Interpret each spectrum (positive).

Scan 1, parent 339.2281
- 79.054:64 (C6H7+)
- 81.070:334 (C6H9+)
- 83.086:72 (C6H11+)
- 87.055:441 (C3H7N2O+)
- 88.039:732 (C3H6NO2+)
- 91.054:61
- 93.070:89 (C7H9+)
- 95.086:178 (C7H11+)
- 97.065:74 (C6H9O+)
- 99.080:66
- 105.070:60 (C8H9+)
- 107.085:181 (C8H11+)
- 109.101:220 (C8H13+)
- 119.086:182 (C9H11+)
- 121.062:56
- 121.101:104 (C9H13+)
- 123.042:96
- 123.080:51 (C8H11O+)
- 123.117:232 (C9H15+)
- 125.096:52 (C8H13O+)
- 133.061:1000 (C4H9N2O3+)
- 133.101:206 (C10H13+)
- 135.117:52 (C10H15+)
- 137.058:119
- 147.116:105 (C11H15+ loss of C7H16N2O4)
- 161.132:48 (C12H17+ loss of C6H14N2O4)
- 189.164:409 (C14H21+ loss of C4H10N2O4)
- 207.174:120 (C14H23O+ loss of C4H8N2O3)
- 209.078:233
- 234.185:95 (C15H24NO+ loss of C3H7NO3)
- 248.200:41
- 259.168:43
- 265.106:45
- 276.196:130 (C17H26NO2+ loss of CH5NO2)
- 294.207:147 (C17H28NO3+ loss of CH3NO)
- 322.202:282 (C18H28NO4+ loss of NH3)
Result: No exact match. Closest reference: 3-hydroxylauroyl asparagine, CCCCCCCCCC(O)CC(=O)NC(CC(N)=O)C(=O)O ([M+H-H2O]+ 313.2122), shifted by +26.0157 (+C2H2). Ion formula C18H31N2O4+. Most simply C2H2 more (two carbons and a double bond), position undetermined. Treat the relationship as a lead only. RT 8.0 min.

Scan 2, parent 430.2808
- 81.034:32
- 84.045:211 (C4H6NO+)
- 90.977:59
- 95.086:22
- 96.045:84 (C5H6NO+)
- 97.065:29
- 98.060:185 (C5H8NO+)
- 99.044:26
- 108.044:41 (C6H6NO+)
- 109.028:48 (C6H5O2+)
- 109.101:22
- 124.039:87 (C6H6NO2+)
- 126.055:894 (C6H8NO2+)
- 127.039:39
- 138.055:1000 (C7H8NO2+)
- 140.070:27
- 144.066:187 (C6H10NO3+)
- 150.055:22
- 158.964:27
- 168.066:625 (C8H10NO3+)
- 186.076:308 (C8H12NO4+)
- 204.086:33
- 226.951:43
- 386.024:74
- 430.282:23 (precursor)
Result: The ion is C22H40NO7+. Class: Organooxygen compounds. (p = 0.99). RT 8.1 min.
Structure candidates for C22H41NO8 [M+H-H2O]+, most likely first: CCCCCCCCCCCC(O)CC(=O)OC1C(O)C(CO)OC(O)C1NC(C)=O, p=0.09 | other, p=0.91

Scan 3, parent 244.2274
- 81.070:119 (C6H9+ loss of C8H21NO2)
- 83.086:137 (C6H11+ loss of C8H19NO2)
- 85.065:111 (C5H9O+ loss of C9H21NO)
- 93.070:62 (C7H9+ loss of C7H21NO2)
- 95.086:480 (C7H11+ loss of C7H19NO2)
- 97.101:38
- 99.080:95 (C6H11O+ loss of C8H19NO)
- 107.086:171 (C8H11+ loss of C6H19NO2)
- 107.967:30
- 109.065:44 (C7H9O+ loss of C7H21NO)
- 109.101:319 (C8H13+ loss of C6H17NO2)
- 111.117:56 (C8H15+ loss of C6H15NO2)
- 113.096:34
- 121.101:346 (C9H13+ loss of C5H17NO2)
- 123.081:67 (C8H11O+ loss of C6H19NO)
- 123.117:290 (C9H15+ loss of C5H15NO2)
- 125.096:27
- 127.112:102 (C8H15O+ loss of C6H15NO)
- 135.117:306
- 139.112:69
- 141.127:47 (C9H17O+ loss of C5H13NO)
- 149.096:49
- 149.133:360 (C11H17+ loss of C3H13NO2)
- 151.148:658 (C11H19+ loss of C3H11NO2)
- 153.128:59
- 165.164:44 (C12H21+ loss of C2H9NO2)
- 167.106:111
- 167.143:45 (C11H19O+ loss of C3H11NO)
- 169.086:70
- 191.179:1000 (C14H23+ loss of 2 H2O + NH3)
- 209.117:29
- 209.190:57 (C14H25O+ loss of H2O + NH3)
- 226.180:28
- 227.178:35
- 227.201:696 (C14H27O2+ loss of NH3)
- 244.227:30 (precursor)
Result: The ion is C14H30NO2+. (p = 1.00). RT 8.1 min.

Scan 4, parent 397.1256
- 113.042:47 (C6H9S+)
- 120.044:22
- 142.032:21
- 173.073:36
- 180.048:106 (C9H10NOS+)
- 186.058:87 (C8H12NO2S+)
- 190.032:1000 (C10H8NOS+)
- 200.074:50 (C9H14NO2S+ loss of C9H11NO2S)
- 204.048:34
- 207.059:37
- 212.074:331 (C10H14NO2S+ loss of C8H11NO2S)
- 218.085:79 (C9H16NO3S+ loss of C9H9NOS)
- 244.100:183 (C11H18NO3S+ loss of C7H7NOS)
- 246.062:22
- 365.099:365 (C17H21N2O3S2+ loss of CH4O)
- 379.115:243 (C18H23N2O3S2+ loss of H2O)
- 397.125:874 (precursor)
Result: Ion C18H25N2O4S2+, likely [M+H]+ of C18H24N2O4S2; structure open. (p = 0.98). RT 8.2 min.
Structure candidates for C18H24N2O4S2 [M+H]+, most likely first: COC(=O)C(C)(C)C(O)C1CSC(C2CSC(c3ccccc3O)=N2)N1 (in silico), p=0.06 | COC(=O)C(C)CC(O)C1CSC(C2CSC(c3ccccc3O)=N2)N1 (in silico), p=0.05 | COC(=O)CCCC(O)C1CSC(C2CSC(c3ccccc3O)=N2)N1 (in silico), p=0.03 | other, p=0.86

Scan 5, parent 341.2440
- 81.070:42 (C6H9+)
- 83.086:67 (C6H11+)
- 87.055:479 (C3H7N2O+)
- 88.039:1000 (C3H6NO2+)
- 93.070:25
- 95.086:58 (C7H11+)
- 97.101:35
- 107.086:27
- 109.101:64 (C8H13+)
- 116.034:61 (C4H6NO3+)
- 121.101:92 (C9H13+)
- 133.061:991 (C4H9N2O3+)
- 135.117:67 (C10H15+)
- 191.179:71 (C14H23+ loss of C4H10N2O4)
- 209.190:58 (C14H25O+ loss of C4H8N2O3)
- 278.212:50 (C17H28NO2+ loss of CH5NO2)
- 296.222:126 (C17H30NO3+ loss of CH3NO)
- 324.217:199 (C18H30NO4+ loss of NH3)
Result: Ion C18H33N2O4+, likely [M+H]+ of C18H32N2O4; structure open. Class: Carboxylic acids and derivatives. (p = 0.92). RT 8.3 min.

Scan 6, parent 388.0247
- 86.873:21
- 88.083:21
- 89.060:50
- 92.913:22
- 97.065:33
- 99.013:21
- 100.022:96 (C4H6NS+)
- 101.060:32
- 123.080:36
- 124.021:154 (C6H6NS+)
- 126.001:104 (C5H4NOS+)
- 133.086:42
- 140.068:53
- 152.017:116 (C7H6NOS+)
- 153.024:34
- 158.009:110 (C6H8NS2+)
- 167.994:147 (C7H6NS2+)
- 186.005:176 (C7H8NOS2+)
- 192.989:25
- 219.988:325 (C10H6NOS2+ loss of C7H8N2OS)
- 261.015:286 (C12H9N2OS2+ loss of C5H5NOS)
- 285.016:57 (C14H9N2OS2+ loss of C3H5NOS)
- 289.010:435 (C13H9N2O2S2+ loss of C4H5NS)
- 326.042:189 (C16H12N3OS2+ loss of CH2OS)
- 327.976:24
- 342.036:40
- 343.004:82 (C16H11N2OS3+ loss of CH3NO)
- 354.037:397 (C17H12N3O2S2+ loss of H2S)
- 355.045:372 (C17H13N3O2S2+•)
- 368.001:33
- 370.014:1000 (C17H12N3OS3+ loss of H2O)
- 370.950:26
- 370.998:664 (C17H11N2O2S3+ loss of NH3)
- 388.024:453 (precursor)
Result: Ion C17H14N3O2S3+, likely [M+H]+ of C17H13N3O2S3; structure open. (p = 0.97). RT 8.4 min.

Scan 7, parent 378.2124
- 79.055:149 (C6H7+)
- 79.095:45
- 81.070:76 (C6H9+)
- 83.049:117 (C5H7O+)
- 85.013:54
- 85.029:100 (C4H5O2+)
- 85.065:227 (C5H9O+)
- 87.044:108 (C4H7O2+)
- 93.070:66 (C7H9+)
- 95.049:163 (C6H7O+)
- 95.086:94 (C7H11+)
- 97.065:906 (C6H9O+)
- 99.044:1000 (C5H7O2+)
- 101.060:335 (C5H9O2+)
- 109.065:90 (C7H9O+)
- 109.101:69 (C8H13+)
- 111.080:249 (C7H11O+)
- 113.060:342 (C6H9O2+)
- 115.075:172 (C6H11O2+)
- 121.101:66 (C9H13+)
- 123.081:240 (C8H11O+)
- 125.060:62 (C7H9O2+)
- 131.070:188 (C6H11O3+)
- 133.113:52
- 137.096:81 (C9H13O+)
- 139.076:77 (C8H11O2+)
- 141.091:129 (C8H13O2+)
- 142.066:55
- 142.099:59
- 173.117:48 (C9H17O3+)
- 263.089:60
- 378.213:177 (precursor)
Result: The ion is C17H32NO8+. (p = 0.95). RT 8.4 min.
Structure candidates for C17H28O8 [M+NH4]+, most likely first: C(OCC(COCC1CO1)(COCC1CO1)COCC1CO1)C1CO1, p=0.25 | other, p=0.75

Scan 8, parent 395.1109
- 100.021:43 (C4H6NS+)
- 102.995:17
- 108.081:63 (C7H10N+)
- 113.042:22
- 120.044:118 (C7H6NO+)
- 121.028:260 (C7H5O2+)
- 123.042:28
- 138.055:32 (C7H8NO2+)
- 140.053:32 (C7H10NS+)
- 142.069:40 (C7H12NS+)
- 162.055:49 (C9H8NO2+)
- 163.074:17
- 178.032:85 (C9H8NOS+)
- 180.084:27
- 188.075:41 (C8H14NO2S+)
- 190.033:30 (C10H8NOS+)
- 193.083:17
- 197.110:19
- 200.073:17
- 208.043:677 (C10H10NO2S+ loss of C8H13NO2S)
- 209.079:24
- 210.058:36 (C10H12NO2S+ loss of C8H11NO2S)
- 214.071:120 (C10H16NS2+ loss of C8H7NO4)
- 223.094:38
- 224.074:29 (C11H14NO2S+ loss of C7H9NO2S)
- 231.098:57 (C10H19N2S2+ loss of C8H4O4)
- 241.102:22
- 258.062:228 (C11H16NO2S2+ loss of C7H7NO2)
- 275.089:36 (C11H19N2O2S2+ loss of C7H4O2)
- 276.072:16
- 277.101:18
- 279.062:17
- 305.132:24
- 337.200:16
- 351.120:64 (C17H23N2O2S2+ loss of CO2)
- 395.110:1000 (precursor)
Result: Ion C18H23N2O4S2+, likely [M+H]+ of C18H22N2O4S2; structure open. Class: Carboxylic acids and derivatives. (p = 0.93). RT 8.4 min.
Structure candidates for C18H22N2O4S2 [M+H]+, most likely first: CC1(C(=O)O)CSC(C(C)(C)C(O)C2CSC(c3ccccc3O)=N2)=N1 (in silico), p=0.06 | CC1(C(=O)O)CSC(C(C)(C)C(S)C2COC(c3ccccc3O)=N2)=N1 (in silico), p=0.04 | other, p=0.90

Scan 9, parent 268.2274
- 76.020:14
- 81.070:57 (C6H9+ loss of C10H21NO2)
- 82.029:85 (C4H4NO+ loss of C12H26O)
- 82.065:34 (C5H8N+ loss of C11H22O2)
- 83.013:122 (C4H3O2+ loss of C12H27N)
- 83.086:54 (C6H11+ loss of C10H19NO2)
- 84.044:109 (C4H6NO+ loss of C12H24O)
- 85.101:15
- 90.977:76
- 93.070:32 (C7H9+ loss of C9H21NO2)
- 95.086:67 (C7H11+ loss of C9H19NO2)
- 96.045:76 (C5H6NO+ loss of C11H24O)
- 97.101:40 (C7H13+ loss of C9H17NO2)
- 98.060:146 (C5H8NO+ loss of C11H22O)
- 100.039:474 (C4H6NO2+ loss of C12H24)
- 107.086:18
- 109.101:40 (C8H13+ loss of C8H17NO2)
- 110.060:184 (C6H8NO+ loss of C10H22O)
- 121.102:37 (C9H13+ loss of C7H17NO2)
- 123.117:25 (C9H15+ loss of C7H15NO2)
- 124.076:36 (C7H10NO+ loss of C9H20O)
- 135.117:24 (C10H15+ loss of C6H15NO2)
- 138.091:68 (C8H12NO+ loss of C8H18O)
- 152.108:40 (C9H14NO+ loss of C7H16O)
- 158.964:34
- 168.139:19 (C10H18NO+ loss of C6H12O)
- 191.179:32 (C14H23+ loss of C2H7NO2)
- 209.801:16
- 212.015:16
- 222.221:30 (C15H28N+ loss of CH2O2)
- 224.236:17
- 226.217:55 (C14H28NO+ loss of C2H2O)
- 250.217:262 (C16H28NO+ loss of H2O)
- 268.227:1000 (precursor)
Result: The ion is C16H30NO2+. (p = 1.00). RT 8.6 min.

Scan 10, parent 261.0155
- 98.006:21 (C4H4NS+ loss of C8H5NOS)
- 141.978:138 (C5H4NS2+ loss of C7H5NO)
- 212.983:5
- 228.951:5
- 233.022:5
- 261.015:1000 (precursor)
Result: Ion C12H9N2OS2+, likely [M+H]+ of C12H8N2OS2; structure open. Class: Azoles. (p = 0.91). RT 8.6 min.
Structure candidates for C12H8N2OS2 [M+H]+, most likely first: 4-[4-(1,3-thiazol-2-yl)-1,3-thiazol-2-yl]phenol, Oc1ccc(-c2nc(-c3nccs3)cs2)cc1, p=0.04 | 2-[4-(1,3-thiazol-2-yl)-1,3-thiazol-2-yl]phenol, Oc1ccccc1-c1nc(-c2nccs2)cs1, p=0.04 | 3-[4-(1,3-thiazol-2-yl)-1,3-thiazol-2-yl]phenol, Oc1cccc(-c2nc(-c3nccs3)cs2)c1, p=0.04 | other, p=0.88

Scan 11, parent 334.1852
- 79.055:133 (C6H7+)
- 81.070:127 (C6H9+)
- 85.029:125 (C4H5O2+)
- 85.065:140 (C5H9O+)
- 93.070:150 (C7H9+)
- 95.049:131 (C6H7O+)
- 95.086:219 (C7H11+)
- 97.065:1000 (C6H9O+)
- 99.044:359 (C5H7O2+)
- 101.060:454 (C5H9O2+)
- 109.065:376 (C7H9O+)
- 109.102:79 (C8H13+)
- 111.044:107 (C6H7O2+)
- 111.081:255 (C7H11O+)
- 113.060:626 (C6H9O2+)
- 113.096:68 (C7H13O+)
- 115.076:532 (C6H11O2+)
- 121.101:94 (C9H13+)
- 123.081:232 (C8H11O+)
- 125.060:175 (C7H9O2+)
- 127.075:78 (C7H11O2+)
- 131.070:197 (C6H11O3+)
- 139.075:237 (C8H11O2+ loss of C7H17NO5)
- 141.091:74 (C8H13O2+ loss of C7H15NO5)
- 149.060:105 (C9H9O2+ loss of C6H19NO5)
- 153.090:100 (C9H13O2+ loss of C6H15NO5)
- 155.107:90 (C9H15O2+ loss of C6H13NO5)
- 169.086:287 (C9H13O3+ loss of C6H15NO4)
- 300.365:61
Result: Ion C15H28NO7+, likely [M+NH4]+ of C15H24O7; structure open. (p = 0.92). RT 8.7 min.

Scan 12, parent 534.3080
- 79.054:26
- 81.034:36
- 81.070:74 (C6H9+)
- 83.049:40
- 83.086:59 (C6H11+)
- 85.029:48 (C4H5O2+)
- 85.065:138 (C5H9O+)
- 91.054:78 (C7H7+)
- 93.070:67 (C7H9+)
- 95.049:20
- 95.085:47 (C7H11+)
- 97.065:63 (C6H9O+)
- 99.044:56 (C5H7O2+)
- 99.080:53 (C6H11O+)
- 103.039:29
- 107.086:52 (C8H11+)
- 109.065:97 (C7H9O+)
- 111.045:23
- 111.080:216 (C7H11O+)
- 115.039:43 (C5H7O3+)
- 119.085:23
- 123.081:77 (C8H11O+)
- 125.096:38
- 127.076:51 (C7H11O2+)
- 129.091:63 (C7H13O2+)
- 131.086:84 (C10H11+)
- 135.080:29
- 147.081:1000 (C10H11O+)
- 153.091:216 (C9H13O2+)
- 165.091:59 (C10H13O2+)
- 171.102:379 (C9H15O3+)
- 189.112:294 (C9H17O4+)
- 290.270:96 (C16H36NO3+)
- 317.176:21
- 335.186:165 (C19H27O5+ loss of C10H17NO3)
- 353.195:80 (C19H29O6+ loss of C10H15NO2)
Result: Ion C29H44NO8+, likely [M+NH4]+ of C29H40O8; structure open. (p = 0.99). RT 8.7 min.

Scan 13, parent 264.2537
- 85.101:1000 (C6H13+ loss of C8H21NO3)
- 89.060:469
- 99.117:72 (C7H15+ loss of C7H19NO3)
- 107.070:828 (C4H11O3+ loss of C10H23N)
- 141.164:45 (C10H21+ loss of C4H13NO3)
- 223.095:29
- 247.227:372 (C14H31O3+ loss of NH3)
Result: Ion C14H34NO3+, likely [M+NH4]+ of C14H30O3; structure open. Class: Organooxygen compounds. (p = 0.98). RT 8.9 min.
Structure candidates for C14H30O3 [M+NH4]+, most likely first: 2-(2-decoxyethoxy)ethanol, CCCCCCCCCCOCCOCCO, p=0.30 | 2-[2-(8-methylnonoxy)ethoxy]ethanol, CC(C)CCCCCCCOCCOCCO, p=0.07 | other, p=0.63

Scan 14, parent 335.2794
- 83.086:88 (C6H11+)
- 85.101:576 (C6H13+)
- 89.060:1000
- 97.065:23
- 99.117:31
- 107.070:61 (C4H11O3+)
- 123.081:23
- 133.086:512
- 151.096:65 (C6H15O4+ loss of C12H24O)
- 177.112:102
- 195.123:425 (C8H19O5+ loss of C10H20)
- 277.141:37
- 277.176:20
- 335.279:149 (precursor)
Result: The ion is C18H39O5+. Class: Organooxygen compounds. (p = 1.00). RT 8.9 min.

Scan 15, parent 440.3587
- 83.086:110 (C6H11+)
- 85.101:466 (C6H13+)
- 87.044:24
- 89.060:1000 (C4H9O2+)
- 99.117:39
- 117.091:25
- 133.086:637 (C6H13O3+)
- 141.164:56 (C10H21+)
- 177.112:229 (C8H17O4+)
- 195.122:34
- 221.138:21
- 229.216:63 (C14H29O2+)
- 239.149:29
- 273.243:47
- 283.176:237 (C12H27O7+ loss of C10H23N)
- 423.332:337 (C22H47O7+ loss of NH3)
Result: Ion C22H50NO7+, likely [M+NH4]+ of C22H46O7; structure open. Class: Organooxygen compounds. (p = 0.99). RT 8.9 min.
Structure candidates for C22H46O7 [M+NH4]+, most likely first: CCCCCCCCCCOCCOCCOCCOCCOCCOCCO, p=0.45 | CC(C)CCCCCCCOCCOCCOCCOCCOCCOCCO, p=0.06 | other, p=0.49

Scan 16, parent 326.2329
- 81.070:174 (C6H9+)
- 83.086:59 (C6H11+)
- 85.101:145 (C6H13+)
- 88.039:1000 (C3H6NO2+)
- 88.076:21
- 95.086:290 (C7H11+)
- 97.101:83 (C7H13+)
- 98.024:46 (C4H4NO2+)
- 99.008:37
- 109.101:152 (C8H13+)
- 111.117:61 (C8H15+)
- 116.034:65 (C4H6NO3+)
- 123.117:91 (C9H15+)
- 137.133:31
- 211.206:209 (C14H27O+ loss of C4H5NO3)
- 228.232:259 (C14H30NO+ loss of C4H2O3)
- 326.233:74 (precursor)
Result: The ion is C18H32NO4+. Class: Carboxylic acids and derivatives. (p = 1.00). RT 9.0 min.

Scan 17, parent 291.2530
- 83.086:46 (C6H11+)
- 85.101:456 (C6H13+)
- 89.060:1000
- 99.117:34
- 107.070:61 (C4H11O3+ loss of C12H24O)
- 133.086:202
- 151.097:439 (C6H15O4+ loss of C10H20)
- 233.079:22
- 243.251:34
Result: Ion C16H35O4+, likely [M+H]+ of C16H34O4; structure open. Class: Organooxygen compounds. (p = 1.00). RT 9.0 min.
Structure candidates for C16H34O4 [M+H]+, most likely first: 2-[2-(2-decoxyethoxy)ethoxy]ethanol, CCCCCCCCCCOCCOCCOCCO, p=0.30 | 2-[2-[2-(8-methylnonoxy)ethoxy]ethoxy]ethanol, CC(C)CCCCCCCOCCOCCOCCO, p=0.16 | 2-[2-[2-(7-methylnonoxy)ethoxy]ethoxy]ethanol, CCC(C)CCCCCCOCCOCCOCCO, p=0.06 | 2-[2-[2-(3-methylnonoxy)ethoxy]ethoxy]ethanol, CCCCCCC(C)CCOCCOCCOCCO, p=0.06 | other, p=0.42

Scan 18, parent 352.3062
- 83.086:40
- 85.101:302 (C6H13+)
- 89.060:1000
- 97.065:27
- 99.117:38
- 107.070:69 (C4H11O3+)
- 133.086:486
- 141.164:38
- 151.097:70 (C6H15O4+)
- 177.112:119
- 185.190:20
- 195.123:633 (C8H19O5+ loss of C10H23N)
- 229.216:43
- 335.279:539 (C18H39O5+ loss of NH3)
Result: Ion C18H42NO5+, likely [M+NH4]+ of C18H38O5; structure open. Class: Organooxygen compounds. (p = 0.99). RT 9.1 min.
Structure candidates for C18H38O5 [M+NH4]+, most likely first: 2-[2-[2-(2-decoxyethoxy)ethoxy]ethoxy]ethanol, CCCCCCCCCCOCCOCCOCCOCCO, p=0.37 | 2-[2-[2-[2-(8-methylnonoxy)ethoxy]ethoxy]ethoxy]ethanol, CC(C)CCCCCCCOCCOCCOCCOCCO, p=0.05 | other, p=0.58

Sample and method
Organism or sample type: Escherichia coli
Acquired on: Q Exactive
Preparation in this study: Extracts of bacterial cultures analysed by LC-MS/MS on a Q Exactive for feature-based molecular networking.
Strain: Nissle
Dataset: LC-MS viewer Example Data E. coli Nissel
